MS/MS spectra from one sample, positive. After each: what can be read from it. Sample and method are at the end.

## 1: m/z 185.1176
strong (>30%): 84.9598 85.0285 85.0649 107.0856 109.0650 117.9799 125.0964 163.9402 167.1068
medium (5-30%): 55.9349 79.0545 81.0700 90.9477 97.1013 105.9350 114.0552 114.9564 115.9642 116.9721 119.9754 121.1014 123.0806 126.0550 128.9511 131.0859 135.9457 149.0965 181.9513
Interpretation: Likely formula C10H16O3 ([M+H]+, ion C10H17O3+). Eluted at 1.5 min.
Annotated peaks: 167.1068: C10H15O2+ | 149.0965: C10H13O+ | 131.0859: C10H11+ | 125.0964: C8H13O+ | 123.0806: C8H11O+ | 121.1014: C9H13+ | 109.0650: C7H9O+ | 107.0856: C8H11+ | 97.1013: C7H13+ | 85.0649: C5H9O+ | 85.0285: C4H5O2+ | 81.0700: C6H9+ | 79.0545: C6H7+

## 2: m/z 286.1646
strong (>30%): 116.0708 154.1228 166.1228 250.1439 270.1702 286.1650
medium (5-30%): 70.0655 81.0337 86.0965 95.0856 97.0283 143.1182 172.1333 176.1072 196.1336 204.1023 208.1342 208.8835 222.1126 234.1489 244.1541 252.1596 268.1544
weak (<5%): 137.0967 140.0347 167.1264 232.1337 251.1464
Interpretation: Formula only (level 4): ion C14H24NO5+; adduct uncertain. Eluted at 1.5 min.
Annotated peaks: 286.1650: precursor | 268.1544: C14H22NO4+ | 250.1439: C14H20NO3+ | 244.1541: C12H22NO4+ | 232.1337: C14H18NO2+ | 222.1126: C12H16NO3+ | 208.1342: C12H18NO2+ | 204.1023: C12H14NO2+ | 196.1336: C11H18NO2+ | 176.1072: C11H14NO+ | 172.1333: C9H18NO2+ | 166.1228: C10H16NO+ | 154.1228: C9H16NO+ | 140.0347: C6H6NO3+ | 137.0967: C9H13O+ | 116.0708: C5H10NO2+ | 97.0283: C5H5O2+ | 95.0856: C7H11+ | 86.0965: C5H12N+ | 81.0337: C5H5O+ | 70.0655: C4H8N+

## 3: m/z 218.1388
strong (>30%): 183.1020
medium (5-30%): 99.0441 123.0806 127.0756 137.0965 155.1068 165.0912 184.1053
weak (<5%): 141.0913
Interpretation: Likely formula C10H16O4 ([M+NH4]+, ion C10H20NO4+). Eluted at 1.6 min.
Annotated peaks: 183.1020: C10H15O3+ | 165.0912: C10H13O2+ | 155.1068: C9H15O2+ | 141.0913: C8H13O2+ | 137.0965: C9H13O+ | 127.0756: C7H11O2+ | 123.0806: C8H11O+ | 99.0441: C5H7O2+
Possible structures for C10H16O4 [M+NH4]+ (probability): 6,9-dioxo-decanoic acid, CC(=O)CCC(=O)CCCCC(=O)O, p=18% | none of these, p=82%

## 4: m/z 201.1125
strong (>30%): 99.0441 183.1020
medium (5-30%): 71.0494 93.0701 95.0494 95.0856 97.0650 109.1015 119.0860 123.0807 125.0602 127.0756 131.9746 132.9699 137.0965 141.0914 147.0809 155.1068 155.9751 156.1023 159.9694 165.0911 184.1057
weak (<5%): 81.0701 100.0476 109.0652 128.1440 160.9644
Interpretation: Composition C10H17O4+; not identified further. Eluted at 1.6 min.
Annotated peaks: 183.1020: C10H15O3+ | 165.0911: C10H13O2+ | 155.1068: C9H15O2+ | 147.0809: C10H11O+ | 141.0914: C8H13O2+ | 137.0965: C9H13O+ | 127.0756: C7H11O2+ | 125.0602: C7H9O2+ | 123.0807: C8H11O+ | 119.0860: C9H11+ | 109.1015: C8H13+ | 109.0652: C7H9O+ | 99.0441: C5H7O2+ | 97.0650: C6H9O+ | 95.0856: C7H11+ | 95.0494: C6H7O+ | 93.0701: C7H9+ | 81.0701: C6H9+ | 71.0494: C4H7O+

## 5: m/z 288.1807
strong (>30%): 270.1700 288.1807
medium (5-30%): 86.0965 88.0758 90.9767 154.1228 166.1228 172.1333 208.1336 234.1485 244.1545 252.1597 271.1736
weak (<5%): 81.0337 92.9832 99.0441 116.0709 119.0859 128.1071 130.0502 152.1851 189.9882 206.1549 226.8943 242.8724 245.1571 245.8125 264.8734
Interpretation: Likely formula C14H25NO5 ([M+H]+, ion C14H26NO5+). Eluted at 1.7 min.
Annotated peaks: 288.1807: precursor | 270.1700: C14H24NO4+ | 252.1597: C14H22NO3+ | 244.1545: C12H22NO4+ | 234.1485: C14H20NO2+ | 208.1336: C12H18NO2+ | 206.1549: C13H20NO+ | 172.1333: C9H18NO2+ | 166.1228: C10H16NO+ | 154.1228: C9H16NO+ | 130.0502: C5H8NO3+ | 128.1071: C7H14NO+ | 119.0859: C9H11+ | 116.0709: C5H10NO2+ | 99.0441: C5H7O2+ | 88.0758: C4H10NO+ | 86.0965: C5H12N+ | 81.0337: C5H5O+

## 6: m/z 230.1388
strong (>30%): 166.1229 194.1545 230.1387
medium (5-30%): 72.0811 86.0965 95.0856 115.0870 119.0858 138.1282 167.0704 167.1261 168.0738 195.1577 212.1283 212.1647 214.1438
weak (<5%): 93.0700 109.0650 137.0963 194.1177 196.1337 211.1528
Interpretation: Composition C11H20NO4+; not identified further. Eluted at 1.7 min.
Annotated peaks: 230.1387: precursor | 212.1283: C11H18NO3+ | 194.1177: C11H16NO2+ | 167.0704: C9H11O3+ | 166.1229: C10H16NO+ | 138.1282: C9H16N+ | 137.0963: C9H13O+ | 119.0858: C9H11+ | 109.0650: C7H9O+ | 95.0856: C7H11+ | 93.0700: C7H9+ | 86.0965: C5H12N+ | 72.0811: C4H10N+

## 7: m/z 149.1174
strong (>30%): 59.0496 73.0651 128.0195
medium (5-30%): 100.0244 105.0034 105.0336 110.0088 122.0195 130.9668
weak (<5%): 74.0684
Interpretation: Likely formula C7H16O3 ([M+H]+, ion C7H17O3+). Class: Organooxygen compounds. Eluted at 1.8 min.
Annotated peaks: 73.0651: C4H9O+ | 59.0496: C3H7O+

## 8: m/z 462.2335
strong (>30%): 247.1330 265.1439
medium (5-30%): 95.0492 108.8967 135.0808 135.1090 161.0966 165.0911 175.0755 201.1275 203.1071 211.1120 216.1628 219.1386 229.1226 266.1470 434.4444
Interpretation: Likely formula C21H32O10 ([M+NH4]+, ion C21H36NO10+). Class: Prenol lipids. Eluted at 1.8 min.
Annotated peaks: 265.1439: C15H21O4+ | 247.1330: C15H19O3+ | 229.1226: C15H17O2+ | 219.1386: C14H19O2+ | 211.1120: C15H15O+ | 203.1071: C13H15O2+ | 201.1275: C14H17O+ | 175.0755: C11H11O2+ | 165.0911: C10H13O2+ | 161.0966: C11H13O+ | 135.0808: C9H11O+ | 95.0492: C6H7O+
Possible structures for C21H32O10 [M+NH4]+ (probability): dihydrophaseic acid 4-O-glucoside, CC(C=CC1(O)C2(C)COC1(C)CC(OC1OC(CO)C(O)C(O)C1O)C2)=CC(=O)O, p=26% | CC1C2(OC3OC(CO)C(O)C(O)C3O)CC34CC(=O)OC3(CC(O)C4C)C1(C)CO2, p=5% | none of these, p=69%

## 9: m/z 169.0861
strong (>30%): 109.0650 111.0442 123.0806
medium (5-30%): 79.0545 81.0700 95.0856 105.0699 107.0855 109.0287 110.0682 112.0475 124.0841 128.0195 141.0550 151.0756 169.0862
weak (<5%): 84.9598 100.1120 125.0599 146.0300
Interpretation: Composition C9H13O3+; not identified further. Eluted at 1.8 min.
Annotated peaks: 169.0862: precursor | 151.0756: C9H11O2+ | 141.0550: C7H9O3+ | 125.0599: C7H9O2+ | 123.0806: C8H11O+ | 111.0442: C6H7O2+ | 109.0650: C7H9O+ | 109.0287: C6H5O2+ | 107.0855: C8H11+ | 105.0699: C8H9+ | 95.0856: C7H11+ | 81.0700: C6H9+ | 79.0545: C6H7+

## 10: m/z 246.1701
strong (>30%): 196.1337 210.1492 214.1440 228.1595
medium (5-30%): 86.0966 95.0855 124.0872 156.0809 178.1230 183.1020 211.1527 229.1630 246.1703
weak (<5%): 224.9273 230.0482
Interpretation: Composition C12H24NO4+; not identified further. Eluted at 1.9 min.
Annotated peaks: 246.1703: precursor | 228.1595: C12H22NO3+ | 214.1440: C11H20NO3+ | 210.1492: C12H20NO2+ | 196.1337: C11H18NO2+ | 183.1020: C10H15O3+ | 178.1230: C11H16NO+ | 95.0855: C7H11+ | 86.0966: C5H12N+

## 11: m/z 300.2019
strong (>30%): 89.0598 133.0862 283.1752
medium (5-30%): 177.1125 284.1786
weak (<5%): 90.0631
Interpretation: C12H26O7, seen as [M+NH4]+; assigned to Hexaethylene glycol, OCCOCCOCCOCCOCCOCCO. Class: Organooxygen compounds. Eluted at 1.9 min.
Annotated peaks: 283.1752: C12H27O7+ | 133.0862: C6H13O3+ (*CCOCCOCCO) | 89.0598: C4H9O2+ (*CCOCCO)
Possible structures for C12H26O7 [M+NH4]+ (probability): Hexaethylene glycol, OCCOCCOCCOCCOCCOCCO, p=94% | none of these, p=6%

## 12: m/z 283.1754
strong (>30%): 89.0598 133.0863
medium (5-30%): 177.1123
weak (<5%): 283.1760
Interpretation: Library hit: Hexaethylene glycol; C12H26O7; [M+H]+; C(COCCOCCO)OCCOCCOCCO. (Organic oxygen compounds / Organooxygen compounds) May be an in-source fragment of scan 11. Eluted at 1.9 min.
Annotated peaks: 283.1760: precursor | 177.1123: C8H17O4+ (*CCOCCOCCOCCO) | 133.0863: C6H13O3+ (*CCOCCOCCO) | 89.0598: C4H9O2+ (*CCOCCO)

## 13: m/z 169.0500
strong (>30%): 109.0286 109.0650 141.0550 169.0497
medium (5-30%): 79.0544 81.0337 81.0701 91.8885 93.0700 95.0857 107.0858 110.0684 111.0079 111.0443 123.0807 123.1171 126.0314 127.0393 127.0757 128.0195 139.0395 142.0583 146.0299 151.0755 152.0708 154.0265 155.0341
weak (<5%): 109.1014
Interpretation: Likely formula C8H8O4 ([M+H]+, ion C8H9O4+). Eluted at 2.0 min.
Annotated peaks: 169.0497: precursor | 155.0341: C7H7O4+ | 141.0550: C7H9O3+ | 139.0395: C7H7O3+ | 127.0393: C6H7O3+ | 126.0314: C6H6O3+• | 111.0443: C6H7O2+ | 111.0079: C5H3O3+ | 109.0286: C6H5O2+ | 81.0701: C6H9+ | 81.0337: C5H5O+ | 79.0544: C6H7+
Possible structures for C8H8O4 [M+H]+ (probability): 2,6-Dimethoxyquinone, COC1=CC(=O)C=C(OC)C1=O, p=18% | 2,5-Dimethoxy-1,4-benzoquinone, COC1=CC(=O)C(OC)=CC1=O, p=14% | 4,5-dimethoxycyclohexa-3,5-diene-1,2-dione, COC1=CC(=O)C(=O)C=C1OC, p=5% | 3,5-dimethoxycyclohexa-3,5-diene-1,2-dione, COC1=CC(=O)C(=O)C(OC)=C1, p=4% | none of these, p=59%

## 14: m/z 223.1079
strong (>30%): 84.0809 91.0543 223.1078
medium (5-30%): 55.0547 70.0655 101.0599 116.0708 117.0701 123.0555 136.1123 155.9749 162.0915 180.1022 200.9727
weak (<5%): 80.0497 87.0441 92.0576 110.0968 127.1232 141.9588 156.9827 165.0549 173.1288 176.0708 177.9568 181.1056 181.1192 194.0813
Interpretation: Composition C11H15N2O3+; not identified further. Eluted at 2.0 min.
Annotated peaks: 223.1078: precursor | 194.0813: C10H12NO3+ | 180.1022: C10H14NO2+ | 176.0708: C10H10NO2+ | 165.0549: C9H9O3+ | 162.0915: C10H12NO+ | 136.1123: C9H14N+ | 123.0555: C6H7N2O+ | 117.0701: C9H9+ | 116.0708: C5H10NO2+ | 110.0968: C7H12N+ | 101.0599: C5H9O2+ | 91.0543: C7H7+ | 87.0441: C4H7O2+ | 84.0809: C5H10N+ | 80.0497: C5H6N+ | 70.0655: C4H8N+ | 55.0547: C4H7+
Possible structures for C11H15N2O3 [M]+ (probability): 5-(3-carbamoylpyridin-1-ium-1-yl)pentanoic acid, NC(=O)c1ccc[n+](CCCCC(=O)O)c1, p=30% | none of these, p=70%

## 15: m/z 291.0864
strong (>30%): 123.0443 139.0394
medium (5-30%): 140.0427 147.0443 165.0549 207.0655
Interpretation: Level 2: epicatechin | C15H14O6 | [M+H]+ | Oc1cc(O)c2c(c1)OC(c1ccc(O)c(O)c1)C(O)C2 Alternative with the same formula: 3`,4,4`,5,7-Pentahydroxyflavan (Oc1cc(O)c2c(c1)OC(c1ccc(O)c(O)c1)CC2O). Eluted at 2.0 min.
Annotated peaks: 207.0655: C11H11O4+ | 165.0549: C9H9O3+ | 147.0443: C9H7O2+ | 139.0394: C7H7O3+ | 123.0443: C7H7O2+

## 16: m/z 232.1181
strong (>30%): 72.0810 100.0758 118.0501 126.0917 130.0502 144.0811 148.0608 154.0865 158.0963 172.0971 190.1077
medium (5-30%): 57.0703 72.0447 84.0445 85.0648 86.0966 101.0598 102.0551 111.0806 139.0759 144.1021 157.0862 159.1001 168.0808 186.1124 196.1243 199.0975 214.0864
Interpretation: Likely formula C10H17NO5 ([M+H]+, ion C10H18NO5+). Eluted at 2.0 min.
Annotated peaks: 190.1077: C8H16NO4+ | 186.1124: C9H16NO3+ | 172.0971: C8H14NO3+ | 157.0862: C8H13O3+ | 154.0865: C8H12NO2+ | 148.0608: C5H10NO4+ | 144.1021: C7H14NO2+ | 139.0759: C8H11O2+ | 130.0502: C5H8NO3+ | 126.0917: C7H12NO+ | 118.0501: C4H8NO3+ | 111.0806: C7H11O+ | 102.0551: C4H8NO2+ | 101.0598: C5H9O2+ | 100.0758: C5H10NO+ | 86.0966: C5H12N+ | 85.0648: C5H9O+ | 84.0445: C4H6NO+ | 72.0810: C4H10N+ | 72.0447: C3H6NO+ | 57.0703: C4H9+

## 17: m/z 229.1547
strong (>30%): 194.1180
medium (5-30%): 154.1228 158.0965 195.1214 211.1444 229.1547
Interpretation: Composition C11H21N2O3+; not identified further. Eluted at 2.0 min.
Annotated peaks: 229.1547: precursor | 211.1444: C11H19N2O2+ | 194.1180: C11H16NO2+ | 158.0965: C11H12N+ | 154.1228: C9H16NO+

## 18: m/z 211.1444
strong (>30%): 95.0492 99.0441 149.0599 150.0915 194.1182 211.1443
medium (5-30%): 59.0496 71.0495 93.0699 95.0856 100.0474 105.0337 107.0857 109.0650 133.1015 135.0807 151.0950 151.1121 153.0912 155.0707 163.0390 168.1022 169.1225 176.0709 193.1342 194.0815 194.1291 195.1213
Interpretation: Composition C11H19N2O2+; not identified further. Eluted at 2.1 min.
Annotated peaks: 211.1443: precursor | 194.1182: C11H16NO2+ | 193.1342: C11H17N2O+ | 169.1225: C10H17O2+ | 168.1022: C9H14NO2+ | 153.0912: C9H13O2+ | 151.1121: C10H15O+ | 150.0915: C9H12NO+ | 135.0807: C9H11O+ | 133.1015: C10H13+ | 109.0650: C7H9O+ | 107.0857: C8H11+ | 105.0337: C7H5O+ | 99.0441: C5H7O2+ | 95.0856: C7H11+ | 95.0492: C6H7O+ | 93.0699: C7H9+ | 71.0495: C4H7O+ | 59.0496: C3H7O+

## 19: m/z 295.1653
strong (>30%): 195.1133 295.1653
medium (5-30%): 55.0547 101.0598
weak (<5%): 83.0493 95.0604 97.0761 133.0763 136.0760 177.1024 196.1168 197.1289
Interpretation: Composition C15H23N2O4+; not identified further. Eluted at 2.1 min.
Annotated peaks: 295.1653: precursor | 197.1289: C10H17N2O2+ | 195.1133: C10H15N2O2+ | 177.1024: C10H13N2O+ | 136.0760: C8H10NO+ | 133.0763: C8H9N2+ | 101.0598: C5H9O2+ | 97.0761: C5H9N2+ | 95.0604: C5H7N2+ | 83.0493: C5H7O+ | 55.0547: C4H7+

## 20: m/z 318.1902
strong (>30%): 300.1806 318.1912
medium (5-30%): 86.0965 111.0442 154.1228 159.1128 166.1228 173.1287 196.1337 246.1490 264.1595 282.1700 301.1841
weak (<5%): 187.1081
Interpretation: Likely formula C15H27NO6 ([M+H]+, ion C15H28NO6+). Eluted at 2.1 min.
Annotated peaks: 318.1912: precursor | 300.1806: C15H26NO5+ | 282.1700: C15H24NO4+ | 264.1595: C15H22NO3+ | 246.1490: C15H20NO2+ | 196.1337: C11H18NO2+ | 166.1228: C10H16NO+ | 154.1228: C9H16NO+ | 111.0442: C6H7O2+ | 86.0965: C5H12N+

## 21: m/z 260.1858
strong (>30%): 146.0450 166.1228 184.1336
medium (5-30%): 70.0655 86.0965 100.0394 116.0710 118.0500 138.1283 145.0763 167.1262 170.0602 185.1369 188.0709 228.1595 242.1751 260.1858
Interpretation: Composition C13H26NO4+; not identified further. Eluted at 2.1 min.
Annotated peaks: 260.1858: precursor | 242.1751: C13H24NO3+ | 228.1595: C12H22NO3+ | 184.1336: C10H18NO2+ | 166.1228: C10H16NO+ | 146.0450: C5H8NO4+ | 138.1283: C9H16N+ | 118.0500: C4H8NO3+ | 116.0710: C5H10NO2+ | 100.0394: C4H6NO2+ | 86.0965: C5H12N+ | 70.0655: C4H8N+

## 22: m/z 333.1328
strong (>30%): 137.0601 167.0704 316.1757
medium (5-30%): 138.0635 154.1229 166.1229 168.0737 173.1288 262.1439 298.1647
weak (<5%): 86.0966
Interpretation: Composition C18H21O6+; not identified further. Eluted at 2.2 min.
Annotated peaks: 167.0704: C9H11O3+ | 137.0601: C8H9O2+
